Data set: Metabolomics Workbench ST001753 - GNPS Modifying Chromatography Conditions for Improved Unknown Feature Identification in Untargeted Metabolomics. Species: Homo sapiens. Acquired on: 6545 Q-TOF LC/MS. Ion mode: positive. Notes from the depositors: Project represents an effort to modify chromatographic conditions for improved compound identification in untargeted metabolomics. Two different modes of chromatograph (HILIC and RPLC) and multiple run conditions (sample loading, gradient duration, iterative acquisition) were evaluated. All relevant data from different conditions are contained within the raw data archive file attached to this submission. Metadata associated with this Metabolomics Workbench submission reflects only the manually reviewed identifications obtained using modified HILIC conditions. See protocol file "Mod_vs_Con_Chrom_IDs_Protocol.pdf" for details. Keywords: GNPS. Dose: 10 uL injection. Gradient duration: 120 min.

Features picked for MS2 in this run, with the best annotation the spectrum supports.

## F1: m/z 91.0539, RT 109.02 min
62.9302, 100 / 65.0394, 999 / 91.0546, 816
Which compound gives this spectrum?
The ion is C7H7+.
Peak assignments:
- 65.0394 C5H5+ (C2H2 lost)
- 91.0546 precursor

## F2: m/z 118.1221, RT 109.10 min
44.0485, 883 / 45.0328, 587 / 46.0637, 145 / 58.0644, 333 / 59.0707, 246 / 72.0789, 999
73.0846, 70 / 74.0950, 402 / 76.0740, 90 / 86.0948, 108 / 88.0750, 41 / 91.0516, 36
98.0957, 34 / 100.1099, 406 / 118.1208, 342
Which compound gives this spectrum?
Putatively N,N-Diethylethanolamine (C6H15NO, [M+H]+): CCN(CC)CCO. (Organic nitrogen compounds / Organonitrogen compounds).
Peak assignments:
- 44.0485 C2H6N+ (C4H10O lost)
- 45.0328 C2H5O+ (C4H11N lost)
- 58.0644 C3H8N+ (C3H8O lost)

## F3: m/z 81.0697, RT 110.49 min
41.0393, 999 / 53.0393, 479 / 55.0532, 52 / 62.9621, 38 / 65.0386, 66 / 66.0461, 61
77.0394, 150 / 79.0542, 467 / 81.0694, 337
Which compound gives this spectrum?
Ion formula probably C6H9+.
Peak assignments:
- 41.0393 C3H5+ (C3H4 lost)
- 53.0393 C4H5+ (C2H4 lost)
- 55.0532 C4H7+ (C2H2 lost)
- 65.0386 C5H5+ (CH4 lost)
- 81.0694 precursor

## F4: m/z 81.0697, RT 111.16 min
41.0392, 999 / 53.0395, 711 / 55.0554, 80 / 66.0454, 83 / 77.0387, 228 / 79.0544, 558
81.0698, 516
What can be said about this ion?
Ion formula probably C6H9+.
Peak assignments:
- 41.0392 C3H5+ (C3H4 lost)
- 53.0395 C4H5+ (C2H4 lost)
- 81.0698 precursor

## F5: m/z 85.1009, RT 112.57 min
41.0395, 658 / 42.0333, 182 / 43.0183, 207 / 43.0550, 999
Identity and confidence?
The ion is C6H13+.
Peak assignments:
- 41.0395 C3H5+ (C3H8 lost)
- 43.0550 C3H7+ (C3H6 lost)

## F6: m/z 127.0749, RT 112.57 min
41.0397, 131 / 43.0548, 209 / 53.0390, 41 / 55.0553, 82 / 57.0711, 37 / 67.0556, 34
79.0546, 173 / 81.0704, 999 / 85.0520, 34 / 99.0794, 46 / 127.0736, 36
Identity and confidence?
The ion is C7H11O2+.
Peak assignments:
- 43.0548 C3H7+ (C4H4O2 lost)
- 53.0390 C4H5+ (C3H6O2 lost)
- 55.0553 C4H7+ (C3H4O2 lost)
- 79.0546 C6H7+ (CH4O2 lost)
- 81.0704 C6H9+ (CH2O2 lost)
- 99.0794 C6H11O+ (CO lost)

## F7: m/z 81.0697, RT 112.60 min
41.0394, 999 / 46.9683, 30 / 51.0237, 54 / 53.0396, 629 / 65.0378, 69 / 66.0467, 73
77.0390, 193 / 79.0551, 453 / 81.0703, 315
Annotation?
Ion formula probably C6H9+. Co-elutes with F6, which gives this ion as a fragment: possibly formed in the source.
Peak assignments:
- 41.0394 C3H5+ (C3H4 lost)
- 51.0237 C4H3+ (C2H6 lost)
- 53.0396 C4H5+ (C2H4 lost)
- 65.0378 C5H5+ (CH4 lost)
- 81.0703 precursor

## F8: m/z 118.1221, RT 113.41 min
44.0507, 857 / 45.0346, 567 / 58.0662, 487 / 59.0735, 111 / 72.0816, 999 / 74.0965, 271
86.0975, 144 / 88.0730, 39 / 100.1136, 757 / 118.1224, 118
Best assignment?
[M+H]+ of N,N-Diethylethanolamine (C6H15NO); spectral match. CCN(CC)CCO. Class: Organic nitrogen compounds > Organonitrogen compounds.
Peak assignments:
- 58.0662 C3H8N+ (C3H8O lost)
- 72.0816 C4H10N+ (C2H6O lost)
- 74.0965 C4H12N+ (C2H4O lost)
- 118.1224 precursor
